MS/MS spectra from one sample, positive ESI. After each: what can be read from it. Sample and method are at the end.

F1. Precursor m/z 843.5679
strong (>30%): 283.2631 [C18H35O2+]
medium (5-30%): 87.0441 [C4H7O2+] 89.0598 [C4H9O2+] 103.0390 [C4H7O3+] 133.0860 284.2664 341.2692 [C20H37O4+]
-> Composition C42H83O16+; not identified further. Another ion of the same compound would help confirm this. Elutes at 484 s.

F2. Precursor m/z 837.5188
strong (>30%): 81.0699 [C6H9+] 87.0443 [C4H7O2+] 89.0598 [C4H9O2+] 91.0542 [C7H7+] 93.0697 [C7H9+] 837.5206 [precursor]
medium (5-30%): 67.0546 [C5H7+] 79.0545 [C6H7+] 95.0858 [C7H11+] 105.0700 [C8H9+] 131.0856 [C10H11+] 133.0860 275.1105 [C10H20NaO7+] 319.1360 [C12H24NaO8+]
-> Likely formula C40H78O16 ([M+Na]+, ion C40H78NaO16+). Another ion of the same compound would help confirm this. Elutes at 443 s.

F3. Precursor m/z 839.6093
strong (>30%): 171.1381 [C10H19O2+] 199.1694 [C12H23O2+] 227.2008 [C14H27O2+] 255.2319 [C16H31O2+]
medium (5-30%): 57.0704 [C4H9+] 200.1728 228.2041
-> Composition C44H87O14+; not identified further. Another ion of the same compound would help confirm this. Elutes at 552 s.

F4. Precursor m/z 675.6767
strong (>30%): 338.3418 [C22H44NO+]
medium (5-30%): 57.0705 [C4H9+] 69.0703 [C5H9+] 71.0859 [C5H11+] 81.0701 [C6H9+] 83.0857 [C6H11+] 95.0855 [C7H11+] 97.1013 [C7H13+] 109.1012 [C8H13+] 111.1169 [C8H15+] 135.1170 [C10H15+] 149.1324 [C11H17+] 303.3044 [C22H39+] 321.3144 [C22H41O+]
-> Composition C44H87N2O2+; not identified further. Likely class: Fatty Acyls. Elutes at 546 s.

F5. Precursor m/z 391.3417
strong (>30%): 89.0597
medium (5-30%): 57.0703 [C4H9+] 71.0858 [C5H11+] 85.1013 [C6H13+] 107.0702 [C4H11O3+] 133.0859 195.1227 [C8H19O5+]
weak (<5%): 151.0965 [C6H15O4+] 177.1122
-> Composition C22H47O5+; not identified further. Likely class: Organooxygen compounds. Elutes at 478 s.

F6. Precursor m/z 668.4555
strong (>30%): 89.0599 [C4H9O2+] 199.1695 [C12H23O2+] 215.1283 [C11H19O4+] 325.2741 [C20H37O3+]
medium (5-30%): 67.0547 [C5H7+] 73.0288 [C3H5O2+] 81.0701 [C6H9+] 87.0443 [C4H7O2+] 95.0857 [C7H11+] 97.1013 [C7H13+] 109.1015 [C8H13+] 133.0862 200.1725 326.2775
-> Likely formula C33H62O12 ([M+NH4]+, ion C33H66NO12+). Likely class: Fatty Acyls. Elutes at 419 s.
Possible structures for C33H62O12 [M+NH4]+ (probability): CCCCCCCCCC(=O)OCCOCCOCCOCCOCCOCCOCCOC(=O)CCCCCCCC(=O)O (in silico) 0.12; C#CCOCCOCCOCCOCCOCCOCCOCCOCCOCCOCCOC(=O)CCCCCCCCC 0.04; not listed 0.84

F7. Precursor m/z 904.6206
strong (>30%): 171.1381 [C10H19O2+]
medium (5-30%): 57.0704 [C4H9+] 89.0598 [C4H9O2+] 133.0862 143.1067 [C8H15O2+] 172.1418 199.1693 [C12H23O2+]
-> Likely formula C44H86O17 ([M+NH4]+, ion C44H90NO17+). Elutes at 451 s.

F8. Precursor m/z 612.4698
strong (>30%): 89.0598 [C4H9O2+] 269.2476 [C17H33O2+]
medium (5-30%): 57.0704 [C4H9+] 71.0859 [C5H11+] 133.0861 270.2511
-> Likely formula C31H62O10 ([M+NH4]+, ion C31H66NO10+). Likely class: Fatty Acyls. Elutes at 470 s.
Possible structures for C31H62O10 [M+NH4]+ (probability): CCCCCCCCCCCCCCC(=O)OCCOCCOCCOCCOCCOCCOCCOCCO (in silico) 0.17; CC(C)CCCCCCCCCCCC(=O)OCCOCCOCCOCCOCCOCCOCCOCCO (in silico) 0.03; not listed 0.80

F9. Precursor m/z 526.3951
strong (>30%): 73.0287 [C3H5O2+] 89.0598 [C4H9O2+] 133.0860
medium (5-30%): 57.0704 [C4H9+] 71.0859 [C5H11+] 73.0651 [C4H9O+] 85.1013 [C6H13+] 87.0442 [C4H7O2+] 177.1123 255.2320 [C16H31O2+] 327.2012 [C14H31O8+]
weak (<5%): 117.0910 [C6H13O2+] 227.2006 [C14H27O2+] 243.2320 [C15H31O2+]
-> Likely formula C26H52O9 ([M+NH4]+, ion C26H56NO9+). Likely class: Carboxylic acids and derivatives. Elutes at 438 s.
Possible structures for C26H52O9 [M+NH4]+ (probability): CCCCCCCCCCCOCCOCCOCCOCCOCCOCCOCCOC=O (in silico) 0.09; CCCCCCCCCCCC(=O)OCCOCCOCCOCCOCCOCCOCCO 0.06; not listed 0.85

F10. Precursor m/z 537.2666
strong (>30%): 73.0287 [C3H5O2+] 89.0598 [C4H9O2+] 133.0860 537.2662 [precursor]
medium (5-30%): 57.0704 [C4H9+] 71.0859 [C5H11+] 80.0547 87.0441 [C4H7O2+] 105.0700 [C8H9+] 177.1123 281.2473 [C18H33O2+] 357.2016 417.2254 [C22H34NaO6+] 477.2457 [C24H38NaO8+ (C2H4O2 lost)]
-> Likely formula C26H42O10 ([M+Na]+, ion C26H42NaO10+). Elutes at 374 s.

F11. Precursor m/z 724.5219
strong (>30%): 199.1330 [C11H19O3+] 227.2009 [C14H27O2+] 283.2631 [C18H35O2+]
medium (5-30%): 57.0704 [C4H9+] 67.0547 [C5H7+] 73.0287 [C3H5O2+] 81.0701 [C6H9+] 87.0442 [C4H7O2+] 89.0598 [C4H9O2+] 95.0855 [C7H11+] 109.1013 [C8H13+] 133.0860 228.2043 284.2664
-> Likely formula C37H70O12 ([M+NH4]+, ion C37H74NO12+). Elutes at 485 s.

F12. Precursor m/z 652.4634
strong (>30%): 215.1282 [C11H19O4+] 227.2009 [C14H27O2+]
medium (5-30%): 89.0598 [C4H9O2+] 133.0861 228.2043
weak (<5%): 259.1543 [C13H23O5+]
-> Likely formula C33H62O11 ([M+NH4]+, ion C33H66NO11+). Likely class: Fatty Acyls. Elutes at 459 s.
Possible structures for C33H62O11 [M+NH4]+ (probability): CCCCCCCCCCCC(=O)OCCOCCOCCOCCOCCOCCOC(=O)CCCCCCCC(=O)O (in silico) 0.14; not listed 0.86

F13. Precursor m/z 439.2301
strong (>30%): 95.0856 [C7H11+] 121.1012 [C9H13+] 177.1639 [C13H21+] 319.1880 [C17H28NaO4+] 379.2091 [C19H32NaO6+ (C2H4O2 lost)] 439.2295 [precursor]
medium (5-30%): 79.0544 [C6H7+] 81.0701 [C6H9+] 93.0699 [C7H9+] 107.0856 [C8H11+] 109.1013 [C8H13+] 135.1169 [C10H15+] 259.1669 [C15H24NaO2+] 380.2125
-> Likely formula C21H36O8 ([M+Na]+, ion C21H36NaO8+). Likely class: Carboxylic acids and derivatives. Elutes at 369 s.

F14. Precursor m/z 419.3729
strong (>30%): 89.0598 133.0860
medium (5-30%): 57.0704 [C4H9+] 71.0858 [C5H11+] 85.1013 [C6H13+] 107.0703 [C4H11O3+] 195.1227 [C8H19O5+]
weak (<5%): 83.0857 [C6H11+] 97.1014 [C7H13+] 151.0963 [C6H15O4+] 177.1122
-> Likely formula C24H50O5 ([M+H]+, ion C24H51O5+). Likely class: Organooxygen compounds. Elutes at 522 s.
Possible structures for C24H50O5 [M+H]+ (probability): 2-[2-[2-(2-hexadecoxyethoxy)ethoxy]ethoxy]ethanol, CCCCCCCCCCCCCCCCOCCOCCOCCOCCO 0.49; not listed 0.51

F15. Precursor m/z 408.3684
strong (>30%): 89.0598 133.0862
medium (5-30%): 57.0703 [C4H9+] 67.0546 [C5H7+] 71.0859 [C5H11+] 81.0701 [C6H9+] 85.1015 [C6H13+] 93.0701 [C7H9+] 95.0858 [C7H11+] 107.0855 [C8H11+] 109.1012 [C8H13+] 121.1013 [C9H13+] 195.1229 [C8H19O5+] 391.3428 [C22H47O5+ (NH3 lost)]
-> Likely formula C22H46O5 ([M+NH4]+, ion C22H50NO5+). Elutes at 480 s.
Possible structures for C22H46O5 [M+NH4]+ (probability): 2-[2-[2-(2-tetradecoxyethoxy)ethoxy]ethoxy]ethanol, CCCCCCCCCCCCCCOCCOCCOCCOCCO 0.43; not listed 0.57

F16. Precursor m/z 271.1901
strong (>30%): 81.0701 [C6H9+] 95.0856 [C7H11+] 109.1013 [C8H13+]
medium (5-30%): 67.0546 [C5H7+] 151.1483 [C11H19+]
weak (<5%): 69.0704 [C5H9+] 88.0760 96.0891
-> Likely formula C15H26O4 ([M+H]+, ion C15H27O4+). Elutes at 374 s.

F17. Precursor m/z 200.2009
strong (>30%): 200.2011 [precursor]
medium (5-30%): 55.0548 [C4H7+] 57.0704 [C4H9+] 67.0546 [C5H7+] 69.0703 [C5H9+] 70.0655 [C4H8N+] 71.0859 [C5H11+] 83.0858 [C6H11+] 84.0810 [C5H10N+] 95.0856 [C7H11+] 97.1013 [C7H13+]
weak (<5%): 81.0701 [C6H9+] 85.1014 [C6H13+] 182.1911 [C12H24N+ (H2O lost)]
-> Likely formula C12H25NO ([M+H]+, ion C12H26NO+). Elutes at 428 s.

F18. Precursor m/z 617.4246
strong (>30%): 89.0598 [C4H9O2+] 283.2632 [C18H35O2+] 617.4257 [precursor]
medium (5-30%): 57.0704 [C4H9+] 71.0859 [C5H11+] 73.0288 [C3H5O2+] 80.0547 87.0442 [C4H7O2+] 102.0676 133.0860 177.1124
weak (<5%): 73.0651 [C4H9O+] 85.1013 [C6H13+] 284.2665
-> Likely formula C31H62O10 ([M+Na]+, ion C31H62NaO10+). Likely class: Fatty Acyls. Another ion of the same compound would help confirm this. Elutes at 470 s.

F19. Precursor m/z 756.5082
strong (>30%): 89.0599 [C4H9O2+] 199.1695 [C12H23O2+] 325.2741 [C20H37O3+]
medium (5-30%): 73.0289 [C3H5O2+] 81.0701 [C6H9+] 87.0443 [C4H7O2+] 93.0703 [C7H9+] 95.0857 [C7H11+] 109.1013 [C8H13+] 133.0862 177.1129 215.1282 [C11H19O4+] 227.2010 [C14H27O2+] 326.2776
-> Likely formula C37H70O14 ([M+NH4]+, ion C37H74NO14+). Elutes at 416 s.

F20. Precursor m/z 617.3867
strong (>30%): 617.3880 [precursor]
medium (5-30%): 87.0442 [C4H7O2+] 89.0599 [C4H9O2+] 133.0860 255.2322 [C16H31O2+] 256.2354
weak (<5%): 57.0704 [C4H9+] 71.0861 [C5H11+] 73.0288 [C3H5O2+] 73.0652 [C4H9O+] 81.0704 [C6H9+] 177.1126 227.2012 [C14H27O2+] 501.3040 [C24H46NaO9+]
-> Likely formula C30H58O11 ([M+Na]+, ion C30H58NaO11+). Likely class: Fatty Acyls. Another ion of the same compound would help confirm this. Elutes at 430 s.

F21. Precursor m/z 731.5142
strong (>30%): 89.0598 [C4H9O2+] 133.0860
medium (5-30%): 57.0704 [C4H9+] 71.0858 [C5H11+] 73.0651 [C4H9O+] 85.1013 [C6H13+] 87.0441 [C4H7O2+] 117.0910 [C6H13O2+] 177.1123
weak (<5%): 447.3477
-> Likely formula C36H74O14 ([M+H]+, ion C36H75O14+). Likely class: Organooxygen compounds. Elutes at 375 s.
Possible structures for C36H74O14 [M+H]+ (probability): CCCCCCCCCCOCCOCCOCCOCCOCCOCCOCCOCCOCCOCCOCCOCCOCCO 0.48; not listed 0.52

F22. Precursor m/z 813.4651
strong (>30%): 67.0547 [C5H7+] 81.0701 [C6H9+] 89.0599 93.0700 [C7H9+] 95.0857 [C7H11+] 119.0857 [C9H11+] 131.0857 [C10H11+] 133.0861 133.1011
medium (5-30%): 79.0545 [C6H7+] 105.0702 [C8H9+] 121.1013 [C9H13+] 145.1013 [C11H13+] 393.3165
-> Level 3: related to the [M+H]+ ion of 3-Ara-28-Glc-Bayogenin, CC1(C)CCC2(C(=O)OC3OC(CO)C(O)C(O)C3O)CCC3(C)C(=CCC4C5(C)CC(O)C(OC6OCC(O)C(O)C6O)C(C)(CO)C5CCC43C)C2C1, with +CH2O (+30.0106 Da). 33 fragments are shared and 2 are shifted. Likely C42H68O15, observed as [M+H]+. The scaffold is a hypothesis. Elutes at 433 s.

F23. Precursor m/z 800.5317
strong (>30%): 89.0599 [C4H9O2+] 199.1694 [C12H23O2+] 215.1283 [C11H19O4+]
medium (5-30%): 67.0547 [C5H7+] 73.0289 [C3H5O2+] 81.0701 [C6H9+] 87.0442 [C4H7O2+] 91.0543 [C7H7+] 93.0699 [C7H9+] 95.0857 [C7H11+] 131.0856 [C10H11+] 133.0861 227.2014 [C14H27O2+] 325.2737 [C20H37O3+]
-> Likely formula C39H74O15 ([M+NH4]+, ion C39H78NO15+). Likely class: Fatty Acyls. Elutes at 414 s.
Possible structures for C39H74O15 [M+NH4]+ (probability): CCCCCCCCCC(=O)OCCOCCOCCOCCOCCOCCOCCOCCOCCOCCOC(=O)CCCCCCCC(=O)O (in silico) 0.10; not listed 0.90

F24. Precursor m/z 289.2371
strong (>30%): 227.2010 [C14H27O2+ (C2H6O2 lost)]
medium (5-30%): 57.0704 [C4H9+] 67.0547 [C5H7+] 71.0859 [C5H11+] 81.0702 [C6H9+] 85.1014 [C6H13+] 93.0701 [C7H9+] 95.0857 [C7H11+] 107.0856 [C8H11+] 109.1013 [C8H13+] 121.1014 [C9H13+] 135.1171 [C10H15+] 149.1331 [C11H17+] 228.2044
-> Likely formula C16H32O4 ([M+H]+, ion C16H33O4+). Likely class: Fatty Acyls. Elutes at 410 s.
Possible structures for C16H32O4 [M+H]+ (probability): Diethylene glycol monolaurate, CCCCCCCCCCCC(=O)OCCOCCO 0.29; not listed 0.71

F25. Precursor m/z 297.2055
strong (>30%): 79.0545 [C6H7+] 81.0701 [C6H9+] 93.0700 [C7H9+] 95.0856 [C7H11+] 107.0856 [C8H11+] 121.1013 [C9H13+] 135.1170 [C10H15+] 177.1640 [C13H21+]
medium (5-30%): 55.0548 [C4H7+] 67.0547 [C5H7+] 69.0703 [C5H9+] 83.0857 [C6H11+] 109.1013 [C8H13+] 149.1327 [C11H17+]
-> Level 4: C17H28O4 | [M+H]+. Elutes at 370 s.

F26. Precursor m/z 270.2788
strong (>30%): 228.2326 [C14H30NO+ (C3H6 lost)] 270.2792 [precursor]
medium (5-30%): 57.0704 [C4H9+] 88.0759 [C4H10NO+]
weak (<5%): 69.0703 [C5H9+] 71.0859 [C5H11+] 102.0915 [C5H12NO+] 229.2357
-> Level 3: related to the [M+H]+ ion of amylamine-C14:0, CCCCCCCCCCCCCC(=O)NCCCCC, with -C2H4 (-28.0313 Da). 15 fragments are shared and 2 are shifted. That gives C17H35NO ([M+H]+). Suggests C2H4 fewer (chain two carbons shorter). Elutes at 461 s.

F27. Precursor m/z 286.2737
strong (>30%): 258.2794 [C16H36NO+ (CO lost)] 268.2637 [C17H34NO+ (H2O lost)] 286.2742 [precursor]
medium (5-30%): 57.0704 [C4H9+] 62.0606 [C2H8NO+] 71.0859 [C5H11+] 72.0448 [C3H6NO+] 85.1013 [C6H13+] 143.0342 145.0496 240.2688 [C16H34N+ (CH2O2 lost)] 259.2828
-> Likely formula C17H35NO2 ([M+H]+, ion C17H36NO2+). Elutes at 429 s.

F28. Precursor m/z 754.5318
strong (>30%): 185.1175 [C10H17O3+] 227.2009 [C14H27O2+]
medium (5-30%): 67.0547 [C5H7+] 81.0702 [C6H9+] 87.0443 [C4H7O2+] 89.0599 [C4H9O2+] 91.0544 [C7H7+] 93.0700 [C7H9+] 95.0857 [C7H11+] 119.0856 [C9H11+] 133.0860 171.1384 [C10H19O2+] 228.2046 229.1436 [C12H21O4+]
-> Likely formula C38H72O13 ([M+NH4]+, ion C38H76NO13+). Elutes at 467 s.
Possible structures for C38H72O13 [M+NH4]+ (probability): CCCCCCCCCCCC(=O)OCCOCCOCCOCCOCCOCCOCCOCCOC(=O)CCCCCCCCC(=O)O (in silico) 0.18; not listed 0.82

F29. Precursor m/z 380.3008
strong (>30%): 71.0859 [C5H11+] 73.0288 [C3H5O2+] 85.1014 [C6H13+] 89.0599 [C4H9O2+] 133.0861 195.1229 [C8H19O5+] 335.2793 [C18H39O5+ (CH3NO lost)]
medium (5-30%): 57.0704 [C4H9+] 107.0704 [C4H11O3+] 177.1124 229.2164 [C14H29O2+]
weak (<5%): 73.0652 [C4H9O+] 83.0857 [C6H11+] 151.0966 [C6H15O4+]
-> Likely formula C19H38O6 ([M+NH4]+, ion C19H42NO6+). Likely class: Carboxylic acids and derivatives. Elutes at 424 s.
Possible structures for C19H38O6 [M+NH4]+ (probability): CCCCCCCCCCOCCOCCOCCOCCOC=O (in silico) 0.18; not listed 0.82

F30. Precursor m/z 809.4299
strong (>30%): 67.0546 [C5H7+] 79.0545 [C6H7+] 81.0702 [C6H9+] 87.0443 [C4H7O2+] 89.0599 [C4H9O2+] 91.0544 [C7H7+] 93.0701 [C7H9+] 95.0857 [C7H11+] 105.0700 [C8H9+] 107.0856 [C8H11+] 119.0860 [C9H11+] 131.0859 [C10H11+] 133.1014 145.1014 [C11H13+]
-> Formula C42H64O15 ([M+H]+), rings plus double bonds: 11. No structure assigned. Elutes at 416 s.

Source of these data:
Mass spectrometer: Q Exactive
Method: C18 RP-UHPLC Q Exactive positive
Run type: blank
Study: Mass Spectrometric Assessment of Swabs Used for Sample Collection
Keywords: Swab, metabolomics, GNPS, feces
Accession: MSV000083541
